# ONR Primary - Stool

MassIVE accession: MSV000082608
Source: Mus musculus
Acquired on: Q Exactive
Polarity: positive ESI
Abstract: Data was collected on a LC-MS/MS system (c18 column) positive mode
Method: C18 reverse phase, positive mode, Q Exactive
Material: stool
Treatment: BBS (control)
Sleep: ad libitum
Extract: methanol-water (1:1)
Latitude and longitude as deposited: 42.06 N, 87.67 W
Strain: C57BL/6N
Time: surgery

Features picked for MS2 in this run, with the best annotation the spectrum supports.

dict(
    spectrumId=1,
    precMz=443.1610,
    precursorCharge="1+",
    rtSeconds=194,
    msms={57.0704: (19, "C4H9+"), 70.0654: 2, 72.0811: 2, 84.0811: (6, "C5H10N+"), 85.0651: (9, "C5H9O+"), 86.0966: 3, 88.0215: (5, "C3H6NS+"), 99.0552: (8, "C4H7N2O+"), 114.0373: (5, "C5H8NS+"), 116.0704: 2, 118.0863: 2, 124.0760: 3, 130.0865: 2, 132.0476: (5, "C5H10NOS+"), 141.0478: 2, 142.0864: (11, "C7H12NO2+"), 159.0587: (22, "C6H11N2OS+"), 175.0538: 6, 183.0413: (9, "C5H12O5P+"), 184.0968: (14, "C9H14NO3+"), 243.1160: (14, "C11H19N2O2S+"), 261.1266: (47, "C11H21N2O3S+"), 262.1303: 4, 299.1378: (8, "C10H24N2O6P+"), 317.1497: (11, "C15H26O5P+"), 345.1843: (100, "C16H29N2O4S+ loss of H3PO4"), 346.1872: 9, 359.1032: (10, "C11H24N2O7PS+ loss of C5H8O")}
)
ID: Ion C16H32N2O8PS+, likely [M+H]+ of C16H31N2O8PS; structure open. Likely class: Carboxylic acids and derivatives. Estimated probability 0.91.

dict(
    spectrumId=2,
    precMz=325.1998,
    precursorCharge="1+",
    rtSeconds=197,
    msms={55.0547: (19, "C4H7+"), 67.0546: (27, "C5H7+"), 69.0703: (13, "C5H9+"), 79.0544: (13, "C6H7+"), 81.0700: (42, "C6H9+"), 83.0493: (77, "C5H7O+"), 85.0649: (13, "C5H9O+"), 91.0544: (24, "C7H7+"), 93.0699: (34, "C7H9+"), 95.0491: (18, "C6H7O+"), 95.0856: (18, "C7H11+"), 105.0699: (18, "C8H9+"), 107.0855: (31, "C8H11+"), 109.0647: (31, "C7H9O+"), 109.1012: (53, "C8H13+"), 111.0802: (13, "C7H11O+"), 119.0856: (14, "C9H11+"), 121.0648: (13, "C8H9O+"), 121.1010: (20, "C9H13+"), 133.1012: (72, "C10H13+"), 145.1012: (12, "C11H13+"), 151.1119: (40, "C10H15O+"), 160.0756: 32, 202.0834: 21, 261.1845: (15, "C17H25O2+ loss of CH2O2 + H2O"), 289.1800: (33, "C18H25O3+ loss of 2 H2O"), 307.1898: (25, "C18H27O4+ loss of H2O"), 325.2018: (100, "C18H29O5+ precursor")}
)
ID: Level 4: C18H29O5+.

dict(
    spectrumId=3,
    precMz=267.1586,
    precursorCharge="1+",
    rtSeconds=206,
    msms={59.0496: (20, "C3H7O+"), 69.0700: (10, "C5H9+"), 79.0543: (14, "C6H7+"), 81.0698: (13, "C6H9+"), 83.0492: (12, "C5H7O+"), 93.0699: (15, "C7H9+"), 95.0853: (14, "C7H11+"), 105.0698: (16, "C8H9+"), 107.0488: (14, "C7H7O+"), 107.0854: (48, "C8H11+"), 119.0854: (12, "C9H11+"), 121.1011: (44, "C9H13+"), 123.0803: (17, "C8H11O+"), 136.1124: 11, 143.0849: (10, "C11H11+"), 145.1008: (21, "C11H13+"), 147.0803: (28, "C10H11O+"), 159.1161: (10, "C12H15+"), 161.1324: (24, "C12H17+"), 167.1059: (9, "C10H15O2+"), 175.1480: (14, "C13H19+ loss of C2H4O4"), 185.1324: (48, "C14H17+ loss of CH6O4"), 193.0852: (13, "C11H13O3+ loss of C4H10O"), 203.1428: (97, "C14H19O+ loss of CH2O2 + H2O"), 221.1538: (16, "C14H21O2+ loss of CH2O2"), 231.1382: (32, "C15H19O2+ loss of 2 H2O"), 249.1481: (93, "C15H21O3+ loss of H2O"), 267.1577: (100, "C15H23O4+ precursor")}
)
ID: Ion C15H23O4+, likely [M+H]+ of C15H22O4; structure open. Estimated probability 0.94.

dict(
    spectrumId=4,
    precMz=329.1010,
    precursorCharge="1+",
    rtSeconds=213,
    msms={67.0544: 3, 69.0700: 3, 81.0699: (14, "C6H9+"), 84.0808: 5, 93.0700: (10, "C7H9+"), 95.0856: (5, "C7H11+"), 105.0700: (8, "C8H9+"), 107.0489: 3, 107.0852: 3, 109.0647: (4, "C7H9O+"), 119.0859: 4, 121.0283: (10, "C7H5O2+"), 123.0444: 3, 131.0852: (4, "C10H11+"), 133.1013: (4, "C10H13+"), 137.0233: (11, "C7H5O3+"), 143.0855: 3, 147.1166: 4, 159.1163: 5, 161.0604: (7, "C10H9O2+"), 227.0718: 4, 253.1951: 5, 254.2028: 10, 255.0649: (100, "C15H11O4+ loss of C3H6O2"), 269.0801: (25, "C16H13O4+ loss of C2H4O2"), 283.0938: 3, 311.2012: 4, 329.1026: (11, "C18H17O6+ precursor")}
)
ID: Ion C18H17O6+, likely [M+H]+ of C18H16O6; structure open. Estimated probability 0.82.

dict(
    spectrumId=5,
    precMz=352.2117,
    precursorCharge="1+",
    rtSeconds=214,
    msms={55.0548: (9, "C4H7+"), 81.0702: (4, "C6H9+"), 83.0493: (3, "C5H7O+"), 84.0809: (8, "C5H10N+"), 86.0963: (2, "C5H12N+"), 101.0596: (12, "C5H9O2+"), 107.0856: (4, "C8H11+"), 110.0711: 3, 119.0863: (2, "C9H11+"), 121.1009: (3, "C9H13+"), 125.0959: (3, "C8H13O+"), 133.1008: (3, "C10H13+"), 137.0595: (4, "C8H9O2+"), 159.1174: (3, "C12H15+"), 162.0916: (4, "C10H12NO+"), 167.0931: (3, "C9H13NO2+•"), 171.1166: (2, "C13H15+"), 206.0806: (4, "C11H12NO3+"), 220.1333: (3, "C13H18NO2+"), 234.1490: (21, "C14H20NO2+"), 252.1591: (12, "C14H22NO3+"), 290.2102: (3, "C18H28NO2+ loss of CH2O3"), 333.1658: 2, 333.2036: 3, 334.2021: (13, "C19H28NO4+ loss of H2O"), 334.2378: 3, 335.2345: 3, 352.2117: (100, "C19H30NO5+ precursor")}
)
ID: Composition C19H30NO5+; not identified further. Estimated probability 0.97.

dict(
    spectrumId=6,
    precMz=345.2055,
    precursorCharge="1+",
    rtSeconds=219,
    msms={60.0448: 9, 67.0544: 3, 81.0698: (6, "C6H9+"), 91.0540: (6, "C7H7+"), 93.0699: (4, "C7H9+"), 105.0699: (13, "C8H9+"), 107.0853: 3, 119.0856: (6, "C9H11+"), 131.0854: 4, 133.1009: 3, 136.0389: 9, 137.0595: 3, 147.1168: (16, "C11H15+"), 149.0598: 2, 149.1328: 3, 151.0759: (5, "C9H11O2+"), 154.0499: 3, 157.1012: (5, "C12H13+"), 175.1117: (100, "C12H15O+"), 176.1156: 6, 177.1273: 3, 189.1272: (4, "C13H17O+"), 263.1274: 3, 281.1897: 3, 299.1996: 4, 309.1838: 3, 327.1949: (7, "C21H27O3+ loss of H2O"), 345.2061: (82, "C21H29O4+ precursor")}
)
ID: Composition C21H29O4+; not identified further. Estimated probability 1.00.

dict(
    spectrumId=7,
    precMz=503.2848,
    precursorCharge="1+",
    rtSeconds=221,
    msms={70.0656: (4, "C4H8N+"), 84.0811: (12, "C5H10N+"), 86.0965: (21, "C5H12N+"), 100.0756: 3, 101.0712: 4, 110.0717: (15, "C5H8N3+"), 112.1122: (12, "C7H14N+"), 116.0705: (62, "C5H10NO2+"), 119.0851: 3, 120.0807: (38, "C8H10N+"), 122.1047: 3, 126.1283: (4, "C8H16N+"), 127.0870: (11, "C6H11N2O+"), 137.0605: 3, 149.0963: 3, 156.0778: 4, 169.1335: (29, "C9H17N2O+"), 171.1171: 4, 173.1334: 3, 185.1319: 3, 197.1290: (10, "C10H17N2O2+"), 213.1597: (100, "C11H21N2O2+"), 214.1639: 4, 223.9394: 3, 241.1547: (60, "C12H21N2O3+"), 241.1772: 3, 263.1390: (55, "C14H19N2O3+"), 388.2261: 3}
)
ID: Composition C26H39N4O6+; not identified further. Estimated probability 0.96.

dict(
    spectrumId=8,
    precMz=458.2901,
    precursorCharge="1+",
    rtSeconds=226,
    msms={58.0655: 2, 70.0654: 2, 72.0811: (65, "C4H10N+"), 79.0541: 2, 81.0698: (5, "C6H9+"), 84.0808: (8, "C5H10N+"), 85.0651: 2, 86.0962: 2, 91.0543: (42, "C7H7+"), 93.0699: 2, 95.0856: (5, "C7H11+"), 99.0805: 2, 107.0853: 2, 109.1012: 2, 116.1067: (7, "C6H14NO+"), 121.1008: 2, 128.0708: 2, 130.0867: (3, "C6H12NO2+"), 133.1016: 2, 139.1117: 2, 145.1008: 2, 157.1016: 2, 187.1129: 2, 255.2072: 2, 293.2125: 2, 366.2268: (12, "C20H32NO5+ loss of C7H8"), 440.2832: 2, 458.2906: (100, "C27H40NO5+ precursor")}
)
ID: Best ion formula, uncertain: C27H40NO5+. Estimated probability 0.82.

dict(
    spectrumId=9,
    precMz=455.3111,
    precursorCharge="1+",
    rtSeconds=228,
    msms={69.0706: (5, "C5H9+"), 70.0653: (5, "C4H8N+"), 79.0544: (6, "C6H7+"), 81.0703: (18, "C6H9+"), 84.0808: (71, "C5H10N+"), 86.0967: (4, "C5H12N+"), 93.0701: (6, "C7H9+"), 95.0859: (16, "C7H11+"), 97.0648: 4, 107.0857: (8, "C8H11+"), 109.1016: 4, 110.0716: 6, 116.0709: (4, "C5H10NO2+"), 119.0856: (5, "C9H11+"), 121.1015: (14, "C9H13+"), 128.0709: (4, "C6H10NO2+"), 130.0861: (25, "C6H12NO2+"), 133.1017: (7, "C10H13+"), 135.0808: (5, "C9H11O+"), 139.1124: (4, "C9H15O+"), 147.1167: (7, "C11H15+"), 159.1174: (5, "C12H15+"), 185.1329: (5, "C14H17+"), 290.2117: (8, "C18H28NO2+"), 392.2814: 8, 419.2936: 6, 437.3015: (100, "C24H41N2O5+ loss of H2O"), 438.3049: 7}
)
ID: Ion C24H43N2O6+, likely [M+H]+ of C24H42N2O6; structure open. Estimated probability 0.70.

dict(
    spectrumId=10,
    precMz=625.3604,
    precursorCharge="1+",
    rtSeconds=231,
    msms={55.0547: 3, 83.0857: (10, "C6H11+"), 86.0970: 2, 126.0910: (11, "C7H12NO+"), 166.0857: 3, 166.9405: 2, 178.0855: 3, 180.1022: (20, "C10H14NO2+"), 211.1228: 3, 231.1128: (10, "C13H15N2O2+"), 285.1601: (8, "C17H21N2O2+"), 301.1548: (34, "C17H21N2O3+"), 302.1578: 4, 303.1695: (5, "C17H23N2O3+"), 329.1497: (14, "C18H21N2O4+"), 343.1647: (37, "C19H23N2O4+"), 344.1726: (94, "C19H24N2O4+•"), 345.1776: 11, 368.7458: 3, 380.3837: 3, 408.2282: 3, 467.2395: 3, 468.2494: (100, "C26H34N3O5+"), 469.2523: 11, 593.3325: (49, "C33H45N4O6+ loss of CH4O"), 594.3376: 10}
)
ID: Ion C34H49N4O7+, likely [M+H]+ of C34H48N4O7; structure open. Likely class: Tetrapyrroles and derivatives. Estimated probability 0.98.

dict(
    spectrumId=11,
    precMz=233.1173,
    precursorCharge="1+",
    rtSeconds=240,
    msms={79.0544: (10, "C6H7+"), 81.0699: (11, "C6H9+"), 93.0699: (22, "C7H9+"), 95.0854: (18, "C7H11+"), 105.0699: (29, "C8H9+"), 107.0489: (10, "C7H7O+"), 117.0699: (20, "C9H9+"), 119.0857: (31, "C9H11+"), 121.0648: (22, "C8H9O+"), 121.1010: (9, "C9H13+"), 131.0855: (38, "C10H11+"), 133.1014: (10, "C10H13+"), 135.0805: (19, "C9H11O+ loss of C5H6O2"), 145.0649: (10, "C10H9O+ loss of C4H8O2"), 145.1016: (38, "C11H13+ loss of C3H4O3"), 149.0599: (29, "C9H9O2+ loss of C5H8O"), 159.1169: (24, "C12H15+ loss of C2H2O3"), 169.1014: (19, "C13H13+ loss of CH2O2 + H2O"), 171.1166: (10, "C13H15+ loss of CH2O3"), 173.0961: (44, "C12H13O+ loss of C2H4O2"), 173.1327: 26, 187.1114: (63, "C13H15O+ loss of CH2O2"), 187.1479: 35, 189.1285: 9, 191.1062: (19, "C12H15O2+ loss of C2H2O"), 205.1232: 8, 215.1070: (49, "C14H15O2+ loss of H2O"), 233.1172: (100, "C14H17O3+ precursor")}
)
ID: Composition C14H17O3+; not identified further. Estimated probability 1.00.

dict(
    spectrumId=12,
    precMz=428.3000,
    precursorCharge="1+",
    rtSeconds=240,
    msms={70.0654: (12, "C4H8N+"), 81.0699: (10, "C6H9+"), 84.0810: (21, "C5H10N+"), 85.0652: (8, "C5H9O+"), 93.0701: (9, "C7H9+"), 95.0856: (16, "C7H11+"), 97.1017: (7, "C7H13+"), 98.0965: (9, "C6H12N+"), 100.0756: (7, "C5H10NO+"), 101.0600: (11, "C5H9O2+"), 105.0696: (7, "C8H9+"), 107.0856: (11, "C8H11+"), 109.1012: (7, "C8H13+"), 116.0704: (12, "C5H10NO2+"), 118.0863: (100, "C5H12NO2+"), 119.0855: (20, "C9H11+"), 126.0915: (23, "C7H12NO+"), 131.0851: (7, "C10H11+"), 133.1010: (8, "C10H13+"), 144.1017: (61, "C7H14NO2+"), 149.0968: (8, "C10H13O+"), 159.1165: (9, "C12H15+"), 186.1492: (11, "C10H20NO2+"), 187.1116: (6, "C13H15O+"), 200.1662: 6, 242.1751: (49, "C13H24NO3+"), 293.2112: (9, "C18H29O3+"), 428.3000: (54, "C23H42NO6+ precursor")}
)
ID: Composition C23H42NO6+; not identified further. Estimated probability 0.95.

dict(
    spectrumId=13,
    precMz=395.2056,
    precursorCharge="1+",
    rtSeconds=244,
    msms={55.0548: (28, "C4H7+"), 67.0546: (58, "C5H7+"), 69.0702: (13, "C5H9+"), 79.0547: (32, "C6H7+"), 81.0701: (33, "C6H9+"), 83.0858: (28, "C6H11+"), 91.0544: (31, "C7H7+"), 93.0700: (37, "C7H9+"), 95.0857: (33, "C7H11+"), 97.1012: (86, "C7H13+"), 107.0857: (63, "C8H11+"), 109.1013: (31, "C8H13+"), 117.0699: (20, "C9H9+"), 119.0855: (29, "C9H11+"), 125.0962: (100, "C8H13O+"), 133.1012: (79, "C10H13+"), 135.0805: (22, "C9H11O+"), 145.1013: (12, "C11H13+"), 153.0908: (51, "C9H13O2+"), 161.0963: (35, "C11H13O+"), 171.1014: (23, "C9H15O3+"), 179.1063: (40, "C11H15O2+"), 189.1124: (61, "C9H17O4+"), 197.1179: (24, "C11H17O3+"), 377.1954: (24, "C21H29O6+ loss of H2O"), 377.2343: 24, 377.2809: 16, 395.2040: (42, "C21H31O7+ precursor")}
)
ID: Level 4: C21H31O7+.

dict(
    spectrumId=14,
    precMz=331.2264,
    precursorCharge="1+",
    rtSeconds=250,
    msms={81.0698: (20, "C6H9+"), 83.0857: (15, "C6H11+"), 93.0699: (16, "C7H9+"), 95.0856: (16, "C7H11+"), 105.0700: (11, "C8H9+"), 107.0857: (12, "C8H11+"), 109.1011: (17, "C8H13+"), 119.0858: (16, "C9H11+"), 121.1012: (14, "C9H13+"), 133.1013: (12, "C10H13+"), 135.1166: (30, "C10H15+"), 145.1012: (12, "C11H13+"), 147.1164: (21, "C11H15+"), 149.1326: (15, "C11H17+"), 151.0754: (17, "C9H11O2+"), 159.1167: (22, "C12H15+"), 161.1325: (44, "C12H17+"), 173.1324: (13, "C13H17+"), 175.1479: (32, "C13H19+"), 185.1323: (18, "C14H17+"), 195.1016: (14, "C11H15O3+"), 203.1066: (16, "C13H15O2+"), 231.1375: (23, "C15H19O2+"), 253.1944: (13, "C19H25+ loss of C2H6O3"), 255.2097: (14, "C19H27+ loss of C2H4O3"), 267.2097: (13, "C20H27+ loss of CH2O2 + H2O"), 313.2151: (56, "C21H29O2+ loss of H2O"), 331.2259: (100, "C21H31O3+ precursor")}
)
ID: Composition C21H31O3+; not identified further. Likely class: Steroids and steroid derivatives. Estimated probability 0.99.

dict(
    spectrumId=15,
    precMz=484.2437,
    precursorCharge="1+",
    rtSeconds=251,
    msms={81.0703: 2, 84.0809: (5, "C5H10N+"), 107.0857: 1, 109.1011: 2, 110.0603: 3, 110.0712: (6, "C5H8N3+"), 124.0762: 3, 133.1015: 1, 151.1125: 3, 152.0705: (12, "C8H10NO2+"), 156.0766: (6, "C6H10N3O2+"), 164.0706: (7, "C9H10NO2+"), 166.0863: (14, "C9H12NO2+"), 180.1018: (23, "C10H14NO2+"), 182.0817: 3, 194.0816: (4, "C10H12NO3+"), 271.1436: (7, "C16H19N2O2+"), 281.1279: 2, 287.1377: (5, "C16H19N2O3+"), 293.2108: (4, "C18H29O3+"), 299.1400: 3, 303.1697: (7, "C17H23N2O3+"), 317.1506: 3, 331.1648: (27, "C18H23N2O4+"), 341.1523: 3, 359.1600: (100, "C19H23N2O5+"), 360.1643: 9, 484.2409: (2, "C26H34N3O6+ precursor")}
)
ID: Ion C26H34N3O6+, likely [M+H]+ of C26H33N3O6; structure open. Likely class: Tetrapyrroles and derivatives. Estimated probability 0.92.

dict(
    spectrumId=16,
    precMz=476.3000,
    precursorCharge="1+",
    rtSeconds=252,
    msms={67.0546: (43, "C5H7+"), 69.0703: (36, "C5H9+"), 71.0858: (44, "C5H11+"), 81.0700: (43, "C6H9+"), 91.0542: (34, "C7H7+"), 93.0700: (30, "C7H9+"), 95.0855: (27, "C7H11+"), 99.0805: (41, "C6H11O+"), 107.0857: (40, "C8H11+"), 109.1012: (40, "C8H13+"), 119.0858: (36, "C9H11+"), 121.1010: (31, "C9H13+"), 125.0965: (32, "C8H13O+"), 133.1011: (38, "C10H13+"), 136.0756: (39, "C8H10NO+"), 145.1005: (30, "C11H13+"), 147.1167: (33, "C11H15+"), 151.1114: (68, "C10H15O+"), 161.1326: (35, "C12H17+"), 163.1116: (18, "C11H15O+"), 165.0543: (28, "C9H9O3+"), 182.0813: (37, "C9H12NO3+"), 277.2146: 58, 394.2756: (58, "C26H36NO2+ loss of CH6O4"), 395.2591: (79, "C26H35O3+ loss of CH7NO3"), 412.2843: (81, "C26H38NO3+ loss of CH2O2 + H2O"), 430.2966: (70, "C26H40NO4+ loss of CH2O2"), 476.3013: (100, "C27H42NO6+ precursor")}
)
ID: Composition C27H42NO6+; not identified further. Estimated probability 0.97.

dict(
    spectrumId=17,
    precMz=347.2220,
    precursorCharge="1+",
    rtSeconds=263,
    msms={81.0701: (10, "C6H9+"), 93.0701: (7, "C7H9+"), 95.0856: (11, "C7H11+"), 105.0698: (6, "C8H9+"), 107.0855: (10, "C8H11+"), 109.1011: (12, "C8H13+"), 121.1013: (8, "C9H13+"), 131.0858: (4, "C10H11+"), 133.1013: (7, "C10H13+"), 135.1169: (16, "C10H15+"), 145.1008: (5, "C11H13+"), 147.1167: (6, "C11H15+"), 149.1327: (10, "C11H17+"), 151.0753: (13, "C9H11O2+"), 157.1013: (8, "C12H13+"), 159.1162: (16, "C12H15+"), 161.1326: (7, "C12H17+"), 173.1327: (10, "C13H17+"), 180.1010: 3, 201.1274: (4, "C14H17O+"), 265.1437: (9, "C15H21O4+ loss of C6H10"), 265.1941: (8, "C20H25+ loss of CH6O4"), 283.2055: (8, "C20H27O+ loss of CH2O2 + H2O"), 301.1793: (5, "C19H25O3+ loss of C2H6O"), 303.1960: (7, "C19H27O3+ loss of C2H4O"), 311.2001: (15, "C21H27O2+ loss of 2 H2O"), 329.2107: (22, "C21H29O3+ loss of H2O"), 347.2224: (100, "C21H31O4+ precursor")}
)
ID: Composition C21H31O4+; not identified further. Estimated probability 1.00.
Chance of each structure for C21H30O4 [M+H]+: CC12CCC(O)CC1=CCC1C2CCC2(C)C1CC1OC12C(=O)CO (0.21); CC1OC(=O)C23CCC4C(CC=C5CC(O)CCC54C)C2(O)CCC13 (0.06); not listed (0.73)

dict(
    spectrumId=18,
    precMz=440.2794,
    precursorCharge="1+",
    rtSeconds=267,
    msms={58.0655: (3, "C3H8N+"), 72.0811: (49, "C4H10N+"), 81.0700: (3, "C6H9+"), 84.0809: (3, "C5H10N+"), 91.0542: (47, "C7H7+"), 93.0698: (3, "C7H9+"), 95.0855: (6, "C7H11+"), 105.0698: (3, "C8H9+"), 107.0856: (5, "C8H11+"), 109.1009: (3, "C8H13+"), 119.0857: (5, "C9H11+"), 121.1013: (5, "C9H13+"), 131.0854: (3, "C10H11+"), 133.1013: (4, "C10H13+"), 135.1167: (3, "C10H15+"), 145.0283: (6, "C9H5O2+"), 145.1009: (4, "C11H13+"), 147.1167: (3, "C11H15+"), 149.0961: (3, "C10H13O+"), 159.1171: (5, "C12H15+"), 161.1328: (3, "C12H17+"), 173.1322: (3, "C13H17+"), 175.1481: (3, "C13H19+"), 177.0545: (19, "C10H9O3+"), 187.1483: (4, "C14H19+"), 348.2171: (27, "C20H30NO4+ loss of C7H8"), 349.2205: 3, 440.2793: (100, "C27H38NO4+ precursor")}
)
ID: Composition C27H38NO4+; not identified further. Estimated probability 0.92.

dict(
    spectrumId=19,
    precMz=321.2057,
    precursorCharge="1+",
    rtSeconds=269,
    msms={55.0548: (5, "C4H7+"), 67.0547: (5, "C5H7+"), 69.0704: (4, "C5H9+"), 81.0699: (17, "C6H9+"), 83.0497: 4, 91.0544: 4, 93.0700: (10, "C7H9+"), 95.0857: (13, "C7H11+"), 107.0856: (5, "C8H11+"), 109.0650: (4, "C7H9O+"), 109.1013: (5, "C8H13+"), 119.0859: (5, "C9H11+"), 121.0652: 4, 121.1015: (5, "C9H13+"), 123.1165: 4, 137.0596: (100, "C8H9O2+"), 147.1164: (6, "C11H15+"), 157.1010: 4, 163.0754: (41, "C10H11O2+"), 169.1021: 4, 177.0911: (23, "C11H13O2+"), 189.0920: 10, 222.1859: 13, 271.1692: 4, 289.1787: (39, "C18H25O3+ loss of CH4O"), 303.1961: (9, "C19H27O3+ loss of H2O"), 303.2302: 5, 321.2026: (9, "C19H29O4+ precursor")}
)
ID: Composition C19H29O4+; not identified further. Estimated probability 0.99.

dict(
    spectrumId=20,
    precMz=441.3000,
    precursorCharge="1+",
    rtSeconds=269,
    msms={69.0702: (21, "C5H9+"), 72.0810: 24, 81.0699: (34, "C6H9+"), 83.0856: (23, "C6H11+"), 91.0541: (33, "C7H7+"), 93.0697: (30, "C7H9+"), 95.0854: (51, "C7H11+"), 105.0699: (24, "C8H9+"), 107.0855: (31, "C8H11+"), 109.1012: (43, "C8H13+"), 119.0854: (41, "C9H11+"), 121.1010: (30, "C9H13+"), 131.0854: (20, "C10H11+"), 133.1011: (28, "C10H13+"), 135.1167: (20, "C10H15+"), 142.0263: (50, "C6H6O4+•"), 145.0285: (47, "C9H5O2+"), 145.1009: (33, "C11H13+"), 147.1170: (27, "C11H15+"), 149.0960: (27, "C10H13O+"), 157.1015: (21, "C12H13+"), 159.1172: (37, "C12H15+"), 161.1328: (20, "C12H17+"), 173.1325: (33, "C13H17+"), 177.0545: (100, "C10H9O3+"), 185.1335: 18, 251.1796: (26, "C19H23+"), 441.2935: 35}
)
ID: Composition C28H41O4+; not identified further. Estimated probability 0.99.

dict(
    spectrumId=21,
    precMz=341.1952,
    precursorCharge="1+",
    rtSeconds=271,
    msms={55.0546: (25, "C4H7+"), 57.0703: (11, "C4H9+"), 67.0545: (39, "C5H7+"), 69.0701: (17, "C5H9+"), 79.0544: (33, "C6H7+"), 81.0699: (45, "C6H9+"), 83.0491: (21, "C5H7O+"), 83.0855: (21, "C6H11+"), 85.0648: (36, "C5H9O+"), 91.0543: (10, "C7H7+"), 93.0698: (24, "C7H9+"), 95.0492: (7, "C6H7O+"), 95.0854: (20, "C7H11+"), 97.1011: (71, "C7H13+"), 105.0698: (11, "C8H9+"), 107.0489: (8, "C7H7O+"), 107.0854: (66, "C8H11+"), 109.1012: (10, "C8H13+"), 119.0854: (11, "C9H11+"), 125.0959: (100, "C8H13O+"), 131.0858: (8, "C10H11+"), 135.0802: (28, "C9H11O+"), 153.0910: (27, "C9H13O2+"), 157.1008: (8, "C12H13+"), 171.1014: (20, "C9H15O3+"), 189.1119: (62, "C9H17O4+"), 252.1753: 7, 279.1935: 7}
)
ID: Composition C18H29O6+; not identified further. Estimated probability 0.94.
Chance of each structure: 9-[(8-carboxyoctanoyl)oxy]-9-oxononanoic acid, O=C(O)CCCCCCCC(=O)OC(=O)CCCCCCCC(=O)O as [M+H-H2O]+ (0.09); O=C1CCCCCCCC(=O)OC(=O)CCCCCCCC(=O)O1 as [M+H]+ (in silico) (0.07); not listed (0.84)

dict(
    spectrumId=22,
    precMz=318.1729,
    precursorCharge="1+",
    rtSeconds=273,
    msms={67.0545: 2, 74.0062: 4, 81.0701: (6, "C6H9+"), 88.0218: 2, 93.0699: 1, 95.0856: (5, "C7H11+"), 107.0855: 4, 109.1012: 4, 119.0854: 2, 120.0111: 2, 121.1011: 3, 123.1170: 1, 135.1168: (5, "C10H15+"), 137.1328: 2, 147.1168: 2, 157.1015: 2, 159.1172: 2, 169.1036: 2, 186.1315: (5, "C10H20NS+"), 209.1312: 1, 212.1466: (41, "C12H22NS+"), 213.1488: 1, 254.1572: 2, 258.1519: (100, "C13H24NO2S+ loss of C2H4O2"), 259.1552: 4, 271.2052: 2, 272.1675: (27, "C14H26NO2S+ loss of CH2O2"), 318.1733: (31, "C15H28NO4S+ precursor")}
)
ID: Ion C15H28NO4S+, likely [M+H]+ of C15H27NO4S; structure open. Likely class: Carboxylic acids and derivatives. Estimated probability 0.80.
